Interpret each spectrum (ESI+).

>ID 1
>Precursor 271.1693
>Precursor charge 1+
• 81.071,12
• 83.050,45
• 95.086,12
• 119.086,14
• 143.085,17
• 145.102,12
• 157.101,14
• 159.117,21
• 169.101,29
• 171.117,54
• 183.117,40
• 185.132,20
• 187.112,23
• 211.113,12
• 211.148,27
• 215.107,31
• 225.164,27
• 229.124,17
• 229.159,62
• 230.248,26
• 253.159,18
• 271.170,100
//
Ion formula C18H23O2+; adduct and structure open. Elutes at 565 s.
Assigned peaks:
  271.170 = precursor
  253.159 = C18H21O+ loss of H2O
  229.159 = C16H21O+ loss of C2H2O
  225.164 = C17H21+ loss of CH2O2
  215.107 = C14H15O2+ loss of C4H8
  211.148 = C16H19+ loss of C2H4O2
  211.113 = C15H15O+ loss of C3H8O
  187.112 = C13H15O+ loss of C5H8O
  185.132 = C14H17+ loss of C4H6O2
  183.117 = C14H15+ loss of C4H8O2
  171.117 = C13H15+
  169.101 = C13H13+
  159.117 = C12H15+
  157.101 = C12H13+
  145.102 = C11H13+
  143.085 = C11H11+
  119.086 = C9H11+
  95.086 = C7H11+
  83.050 = C5H7O+
  81.071 = C6H9+

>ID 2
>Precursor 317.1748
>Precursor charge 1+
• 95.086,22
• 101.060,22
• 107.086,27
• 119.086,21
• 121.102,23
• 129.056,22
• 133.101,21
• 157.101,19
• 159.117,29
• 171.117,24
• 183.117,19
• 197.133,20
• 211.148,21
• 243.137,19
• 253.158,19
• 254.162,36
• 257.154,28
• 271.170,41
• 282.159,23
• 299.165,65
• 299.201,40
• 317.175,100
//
Ion formula C19H25O4+; adduct and structure open. Elutes at 566 s.
Assigned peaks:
  317.175 = precursor
  299.165 = C19H23O3+ loss of H2O
  271.170 = C18H23O2+ loss of CH2O2
  257.154 = C17H21O2+ loss of C2H4O2
  211.148 = C16H19+
  197.133 = C15H17+
  183.117 = C14H15+
  171.117 = C13H15+
  159.117 = C12H15+
  157.101 = C12H13+
  133.101 = C10H13+
  129.056 = C6H9O3+
  121.102 = C9H13+
  119.086 = C9H11+
  107.086 = C8H11+
  101.060 = C5H9O2+
  95.086 = C7H11+
Ranked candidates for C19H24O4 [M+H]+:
  gibberellin A9, C=C1CC23CC1CCC2C12CCCC(C)(C(=O)O1)C2C3C(=O)O: 0.12
  none of these: 0.88

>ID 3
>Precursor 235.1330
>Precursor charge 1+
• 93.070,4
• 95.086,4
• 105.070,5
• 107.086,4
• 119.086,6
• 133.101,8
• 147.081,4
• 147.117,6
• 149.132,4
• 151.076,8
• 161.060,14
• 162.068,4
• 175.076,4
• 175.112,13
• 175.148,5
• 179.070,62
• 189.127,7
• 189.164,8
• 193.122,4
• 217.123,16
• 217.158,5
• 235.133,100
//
Ion formula C14H19O3+; adduct and structure open. Elutes at 568 s.
Assigned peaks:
  235.133 = precursor
  217.123 = C14H17O2+ loss of H2O
  193.122 = C12H17O2+ loss of C2H2O
  189.127 = C13H17O+ loss of CH2O2
  179.070 = C10H11O3+ loss of C4H8
  175.112 = C12H15O+ loss of C2H4O2
  175.076 = C11H11O2+ loss of C3H8O
  161.060 = C10H9O2+ loss of C4H10O
  151.076 = C9H11O2+ loss of C5H8O
  149.132 = C11H17+ loss of C3H2O3
  147.117 = C11H15+ loss of C3H4O3
  147.081 = C10H11O+ loss of C4H8O2
  133.101 = C10H13+
  119.086 = C9H11+
  107.086 = C8H11+
  105.070 = C8H9+
  95.086 = C7H11+
  93.070 = C7H9+

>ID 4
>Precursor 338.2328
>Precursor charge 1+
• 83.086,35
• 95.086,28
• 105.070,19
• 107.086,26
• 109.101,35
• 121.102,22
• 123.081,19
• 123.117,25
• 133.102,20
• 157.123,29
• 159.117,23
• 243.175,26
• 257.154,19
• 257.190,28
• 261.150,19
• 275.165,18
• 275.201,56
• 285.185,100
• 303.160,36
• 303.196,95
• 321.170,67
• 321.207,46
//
C19H32NO4+; most likely C19H28O4 as [M+NH4]+. No structure assigned. Elutes at 567 s.
Assigned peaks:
  321.207 = C19H29O4+ loss of NH3
  303.196 = C19H27O3+ loss of H2O + NH3
  285.185 = C19H25O2+ loss of 2 H2O + NH3
  275.201 = C18H27O2+ loss of CH5NO2
  275.165 = C17H23O3+ loss of C2H9NO
  261.150 = C16H21O3+ loss of C3H11NO
  257.190 = C18H25O+ loss of CH7NO3
  257.154 = C17H21O2+ loss of C2H11NO2
  243.175 = C17H23O+ loss of C2H9NO3
  159.117 = C12H15+
  157.123 = C9H17O2+
  133.102 = C10H13+
  123.117 = C9H15+
  123.081 = C8H11O+
  121.102 = C9H13+
  109.101 = C8H13+
  107.086 = C8H11+
  105.070 = C8H9+
  95.086 = C7H11+
  83.086 = C6H11+

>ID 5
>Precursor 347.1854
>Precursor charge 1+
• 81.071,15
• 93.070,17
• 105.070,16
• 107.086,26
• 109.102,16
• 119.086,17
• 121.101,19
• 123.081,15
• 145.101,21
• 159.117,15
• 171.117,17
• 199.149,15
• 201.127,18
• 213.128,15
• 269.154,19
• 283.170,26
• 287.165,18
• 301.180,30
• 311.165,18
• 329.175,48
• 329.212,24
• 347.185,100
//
Ion formula C20H27O5+; adduct and structure open. Elutes at 560 s.
Assigned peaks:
  347.185 = precursor
  329.175 = C20H25O4+ loss of H2O
  311.165 = C20H23O3+ loss of 2 H2O
  301.180 = C19H25O3+ loss of CH2O2
  287.165 = C18H23O3+ loss of C2H4O2
  283.170 = C19H23O2+ loss of CH2O2 + H2O
  269.154 = C18H21O2+ loss of C2H6O3
  213.128 = C15H17O+
  199.149 = C15H19+
  171.117 = C13H15+
  159.117 = C12H15+
  145.101 = C11H13+
  123.081 = C8H11O+
  121.101 = C9H13+
  119.086 = C9H11+
  109.102 = C8H13+
  107.086 = C8H11+
  105.070 = C8H9+
  93.070 = C7H9+
  81.071 = C6H9+

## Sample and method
Source given for the study: environmental samples
Instrument: Q Exactive
Preparation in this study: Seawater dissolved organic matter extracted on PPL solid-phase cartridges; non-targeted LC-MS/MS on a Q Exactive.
Extract: PPL solid-phase extraction
Material: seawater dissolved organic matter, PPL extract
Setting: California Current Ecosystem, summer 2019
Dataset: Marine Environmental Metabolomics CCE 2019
